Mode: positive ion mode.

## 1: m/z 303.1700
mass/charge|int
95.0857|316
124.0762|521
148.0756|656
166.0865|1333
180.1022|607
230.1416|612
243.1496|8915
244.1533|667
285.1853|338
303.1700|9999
Ion formula C17H23N2O3+; adduct and structure open. Likely class: Tetrapyrroles and derivatives. (p = 0.99). RT = 272 s.
Fragment ions: 124.0762 C7H10NO+; 148.0756 C9H10NO+; 166.0865 C9H12NO2+; 180.1022 C10H14NO2+; 243.1496 C15H19N2O+ (loss of C2H4O2); 303.1700 C17H23N2O3+ precursor

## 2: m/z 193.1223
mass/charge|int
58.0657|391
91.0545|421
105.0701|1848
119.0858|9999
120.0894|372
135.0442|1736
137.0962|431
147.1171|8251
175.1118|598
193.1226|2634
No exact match. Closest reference: Methyl jasmonate, CCC=CCC1C(=O)CCC1CC(=O)OC ([M+H-H2O]+ 207.1380), shifted by -14.0157 (-CH2). That gives C12H17O2+. Treat the relationship as a lead only. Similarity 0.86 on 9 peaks. RT = 276 s.
Fragment ions: 91.0545 C7H7+; 105.0701 C8H9+ (loss of C4H8O2); 119.0858 C9H11+ (loss of C3H6O2); 147.1171 C11H15+ (loss of CH2O2); 175.1118 C12H15O+ (loss of H2O); 193.1226 C12H17O2+ precursor

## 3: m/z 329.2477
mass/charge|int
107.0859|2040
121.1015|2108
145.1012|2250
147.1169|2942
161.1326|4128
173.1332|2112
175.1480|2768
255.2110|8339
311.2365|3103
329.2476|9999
Ion formula C22H33O2+; adduct and structure open. Likely class: Steroids and steroid derivatives. (p = 1.00). RT = 269 s.
Fragment ions: 107.0859 C8H11+; 121.1015 C9H13+; 145.1012 C11H13+; 147.1169 C11H15+; 161.1326 C12H17+; 173.1332 C13H17+; 175.1480 C13H19+; 255.2110 C19H27+ (loss of C3H6O2); 311.2365 C22H31O+ (loss of H2O); 329.2476 C22H33O2+ precursor

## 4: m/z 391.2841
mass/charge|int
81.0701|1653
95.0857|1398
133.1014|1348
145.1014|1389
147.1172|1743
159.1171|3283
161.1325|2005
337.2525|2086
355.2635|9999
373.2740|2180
C24H39O4+; most likely C24H38O4 as [M+H]+. No structure assigned. Likely class: Steroids and steroid derivatives. (p = 0.81). RT = 270 s.
Fragment ions: 81.0701 C6H9+; 95.0857 C7H11+; 133.1014 C10H13+; 145.1014 C11H13+; 147.1172 C11H15+; 159.1171 C12H15+; 161.1325 C12H17+; 337.2525 C24H33O+ (loss of 3 H2O); 355.2635 C24H35O2+ (loss of 2 H2O); 373.2740 C24H37O3+ (loss of H2O)
Possible structures for C24H38O4 [M+H]+ (probability): CC(CCC(=O)O)C1CCC2C3CC(=O)C4CC(O)CCC4(C)C3CCC12C (9%); 3beta,7beta-Dihydroxychol-5-en-24-oic Acid, CC(CCC(=O)O)C1CCC2C3C(O)C=C4CC(O)CCC4(C)C3CCC12C (5%); something else (86%)

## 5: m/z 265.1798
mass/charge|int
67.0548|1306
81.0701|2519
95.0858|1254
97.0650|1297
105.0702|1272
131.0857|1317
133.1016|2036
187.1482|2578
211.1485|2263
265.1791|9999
Ion formula C16H25O3+; adduct and structure open. (p = 1.00). RT = 273 s.
Fragment ions: 67.0548 C5H7+; 81.0701 C6H9+; 95.0858 C7H11+; 97.0650 C6H9O+; 105.0702 C8H9+; 131.0857 C10H11+; 133.1016 C10H13+; 187.1482 C14H19+ (loss of C2H6O3); 211.1485 C16H19+ (loss of 3 H2O); 265.1791 C16H25O3+ precursor

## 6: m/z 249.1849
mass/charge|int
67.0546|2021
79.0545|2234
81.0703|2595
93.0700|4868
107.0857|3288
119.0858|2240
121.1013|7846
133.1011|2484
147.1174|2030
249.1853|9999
Ion formula C16H25O2+; adduct and structure open. (p = 1.00). RT = 268 s.
Fragment ions: 67.0546 C5H7+; 79.0545 C6H7+; 81.0703 C6H9+; 93.0700 C7H9+; 107.0857 C8H11+; 119.0858 C9H11+; 121.1013 C9H13+; 133.1011 C10H13+; 147.1174 C11H15+; 249.1853 C16H25O2+ precursor

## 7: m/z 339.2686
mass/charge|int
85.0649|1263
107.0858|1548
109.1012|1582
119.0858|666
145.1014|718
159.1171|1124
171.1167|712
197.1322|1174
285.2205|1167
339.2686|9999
Ion formula C24H35O+; adduct and structure open. (p = 0.98). RT = 268 s.
Fragment ions: 85.0649 C5H9O+; 107.0858 C8H11+; 109.1012 C8H13+; 119.0858 C9H11+; 145.1014 C11H13+; 159.1171 C12H15+; 171.1167 C13H15+; 197.1322 C15H17+; 285.2205 C20H29O+ (loss of C4H6); 339.2686 C24H35O+ precursor

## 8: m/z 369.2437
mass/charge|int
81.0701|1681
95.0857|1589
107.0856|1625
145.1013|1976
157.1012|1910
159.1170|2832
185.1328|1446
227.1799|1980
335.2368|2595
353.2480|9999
Level 3: related to the [M+H-H2O]+ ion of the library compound, CC(C=CC(=O)O)C1CCC2C3C(=O)CC4CC(O)CCC4(C)C3CCC12C, with -H2 (-2.0157 Da). That gives C24H33O3+. The formula is firmer than the structure. RT = 263 s.
Fragment ions: 107.0856 C8H11+; 145.1013 C11H13+; 157.1012 C12H13+; 159.1170 C12H15+; 185.1328 C14H17+; 227.1799 C17H23+

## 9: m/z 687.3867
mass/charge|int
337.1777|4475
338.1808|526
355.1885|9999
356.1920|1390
Ion formula C40H56NaO8+; adduct and structure open. (p = 0.96). RT = 277 s.
Fragment ions: 337.1777 C20H26NaO3+; 355.1885 C20H28NaO4+

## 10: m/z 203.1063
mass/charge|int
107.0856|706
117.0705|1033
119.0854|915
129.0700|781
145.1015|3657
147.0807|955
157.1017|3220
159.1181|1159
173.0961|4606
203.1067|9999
Ion formula C13H15O2+; adduct and structure open. (p = 0.93). RT = 278 s.
Fragment ions: 107.0856 C8H11+ (loss of C5H4O2); 117.0705 C9H9+ (loss of C4H6O2); 119.0854 C9H11+ (loss of C4H4O2); 129.0700 C10H9+ (loss of C3H6O2); 145.1015 C11H13+ (loss of C2H2O2); 147.0807 C10H11O+ (loss of C3H4O); 157.1017 C12H13+ (loss of CH2O2); 173.0961 C12H13O+ (loss of CH2O); 203.1067 C13H15O2+ precursor

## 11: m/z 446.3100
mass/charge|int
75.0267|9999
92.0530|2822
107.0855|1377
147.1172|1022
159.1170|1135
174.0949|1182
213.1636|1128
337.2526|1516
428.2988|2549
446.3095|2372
Level 3: related to the [M+H-2H2O]+ ion of Met-bMCA, CSCCC(NC(=O)CCC(C)C1CCC2C3C(O)C(O)C4CC(O)CCC4(C)C3CCC12C)C(=O)O, with -C2H2O2 (-58.0055 Da). That gives C27H44NO2S+. The link is tentative. RT = 275 s.
Fragment ions: 75.0267 C3H7S+; 92.0530 C3H10NS+; 107.0855 C8H11+; 147.1172 C11H15+; 159.1170 C12H15+; 174.0949 C8H16NOS+; 213.1636 C16H21+; 337.2526 C24H33O+; 428.2988 C27H42NOS+ (loss of H2O); 446.3095 C27H44NO2S+ precursor

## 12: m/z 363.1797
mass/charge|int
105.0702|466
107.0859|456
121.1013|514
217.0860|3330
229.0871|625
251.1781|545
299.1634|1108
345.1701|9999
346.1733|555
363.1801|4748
C20H27O6+; most likely C20H26O6 as [M+H]+. No structure assigned. (p = 0.94). RT = 260 s.
Fragment ions: 105.0702 C8H9+; 107.0859 C8H11+; 121.1013 C9H13+; 217.0860 C13H13O3+; 229.0871 C14H13O3+; 299.1634 C19H23O3+ (loss of CH2O2 + H2O); 345.1701 C20H25O5+ (loss of H2O); 363.1801 C20H27O6+ precursor
Possible structures for C20H26O6 [M+H]+ (probability): CC(CO)c1c(O)c(O)c2c(c1O)C(=O)C(=O)C1C(C)(C)CCCC21C (7%); CC(O)Cc1c(O)c(O)c2c(c1O)C(=O)C(=O)C1C(C)(C)CCCC21C (3%); something else (90%)

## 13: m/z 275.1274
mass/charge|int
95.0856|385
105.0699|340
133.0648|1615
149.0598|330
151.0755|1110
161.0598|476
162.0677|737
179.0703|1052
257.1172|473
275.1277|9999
Ion formula C16H19O4+; adduct and structure open. (p = 1.00). RT = 266 s.
Fragment ions: 95.0856 C7H11+; 105.0699 C8H9+; 133.0648 C9H9O+; 149.0598 C9H9O2+; 151.0755 C9H11O2+; 161.0598 C10H9O2+; 162.0677 C10H10O2+•; 179.0703 C10H11O3+ (loss of C6H8O); 257.1172 C16H17O3+ (loss of H2O); 275.1277 C16H19O4+ precursor

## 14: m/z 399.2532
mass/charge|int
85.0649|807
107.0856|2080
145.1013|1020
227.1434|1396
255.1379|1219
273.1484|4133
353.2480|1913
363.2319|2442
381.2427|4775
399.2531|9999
Ion formula C25H35O4+; adduct and structure open. Likely class: Prenol lipids. (p = 1.00). RT = 251 s.
Fragment ions: 85.0649 C5H9O+; 107.0856 C8H11+; 145.1013 C11H13+; 227.1434 C16H19O+; 255.1379 C17H19O2+; 273.1484 C17H21O3+; 353.2480 C24H33O2+ (loss of CH2O2); 363.2319 C25H31O2+ (loss of 2 H2O); 381.2427 C25H33O3+ (loss of H2O); 399.2531 C25H35O4+ precursor

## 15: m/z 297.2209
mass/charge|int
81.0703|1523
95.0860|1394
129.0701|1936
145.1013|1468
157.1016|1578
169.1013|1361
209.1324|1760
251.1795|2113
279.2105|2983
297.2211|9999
Ion formula C21H29O+; adduct and structure open. Likely class: Steroids and steroid derivatives. (p = 1.00). RT = 259 s.
Fragment ions: 81.0703 C6H9+; 95.0860 C7H11+; 129.0701 C10H9+; 145.1013 C11H13+; 157.1016 C12H13+; 169.1013 C13H13+; 209.1324 C16H17+ (loss of C5H12O); 251.1795 C19H23+ (loss of C2H6O); 279.2105 C21H27+ (loss of H2O); 297.2211 C21H29O+ precursor

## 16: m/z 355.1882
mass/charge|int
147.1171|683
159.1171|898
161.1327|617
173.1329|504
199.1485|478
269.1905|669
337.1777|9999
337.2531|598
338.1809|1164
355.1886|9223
C20H28NaO4+; most likely C20H28O4 as [M+Na]+. No structure assigned. Likely class: Prenol lipids. (p = 0.97). RT = 275 s.
Fragment ions: 147.1171 C11H15+; 159.1171 C12H15+; 161.1327 C12H17+; 173.1329 C13H17+; 199.1485 C15H19+; 269.1905 C19H25O+ (loss of CH3NaO3); 337.1777 C20H26NaO3+ (loss of H2O); 355.1886 C20H28NaO4+ precursor

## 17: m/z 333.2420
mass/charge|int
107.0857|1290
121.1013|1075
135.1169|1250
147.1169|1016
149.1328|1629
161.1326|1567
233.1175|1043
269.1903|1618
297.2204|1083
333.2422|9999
Level 3: related to the [M+H]+ ion of 9-acetyl-17-hydroxy-10,14-dimethyl-20-oxahexacyclo[11.9.0.0<2,10>.0<4,9>.0<14, 19>.0<19,21>]docosane, CC(=O)C12CCCCC1CC1C3CC4OC45CC(O)CCC5(C)C3CCC12C, with -C4H6 (-54.0470 Da). So [M+H]+ of C21H32O3. Treat the relationship as a lead only. RT = 253 s.
Fragment ions: 107.0857 C8H11+; 121.1013 C9H13+; 135.1169 C10H15+; 147.1169 C11H15+; 149.1328 C11H17+; 161.1326 C12H17+; 297.2204 C21H29O+ (loss of 2 H2O); 333.2422 C21H33O3+ precursor

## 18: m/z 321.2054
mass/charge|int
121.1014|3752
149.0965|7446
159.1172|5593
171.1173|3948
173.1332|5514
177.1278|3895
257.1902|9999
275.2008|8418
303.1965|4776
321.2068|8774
C19H29O4+; most likely C19H28O4 as [M+H]+. No structure assigned. (p = 0.75). RT = 271 s.
Fragment ions: 121.1014 C9H13+; 149.0965 C10H13O+; 159.1172 C12H15+; 171.1173 C13H15+; 173.1332 C13H17+; 177.1278 C12H17O+; 257.1902 C18H25O+ (loss of CH2O2 + H2O); 275.2008 C18H27O2+ (loss of CH2O2); 303.1965 C19H27O3+ (loss of H2O); 321.2068 C19H29O4+ precursor

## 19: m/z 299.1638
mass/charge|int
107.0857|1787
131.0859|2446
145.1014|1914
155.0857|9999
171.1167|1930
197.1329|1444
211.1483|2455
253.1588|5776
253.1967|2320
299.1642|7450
Ion formula C19H23O3+; adduct and structure open. (p = 1.00). RT = 267 s.
Fragment ions: 107.0857 C8H11+; 131.0859 C10H11+; 145.1014 C11H13+; 155.0857 C12H11+; 171.1167 C13H15+; 197.1329 C15H17+; 211.1483 C16H19+ (loss of C3H4O3); 253.1588 C18H21O+ (loss of CH2O2); 299.1642 C19H23O3+ precursor

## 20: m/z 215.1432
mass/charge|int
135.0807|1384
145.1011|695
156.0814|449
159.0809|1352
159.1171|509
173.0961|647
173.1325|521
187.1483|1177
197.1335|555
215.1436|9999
Ion formula C15H19O+; adduct and structure open. (p = 1.00). RT = 265 s.
Fragment ions: 135.0807 C9H11O+ (loss of C6H8); 145.1011 C11H13+ (loss of C4H6O); 159.0809 C11H11O+ (loss of C4H8); 159.1171 C12H15+ (loss of C3H4O); 173.0961 C12H13O+ (loss of C3H6); 173.1325 C13H17+ (loss of C2H2O); 187.1483 C14H19+ (loss of CO); 197.1335 C15H17+ (loss of H2O); 215.1436 C15H19O+ precursor

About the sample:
Organism: Rattus norvegicus
Acquired on: Q Exactive
Preparation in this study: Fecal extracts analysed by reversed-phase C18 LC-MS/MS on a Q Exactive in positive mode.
Treatment: prebiotic diet
Material: feces
Setting: chronic disruption of rhythms
Project: ONR Primary - Rat - fecal
Tags: ONR, Stool, metabolomics, sleep, GNPS
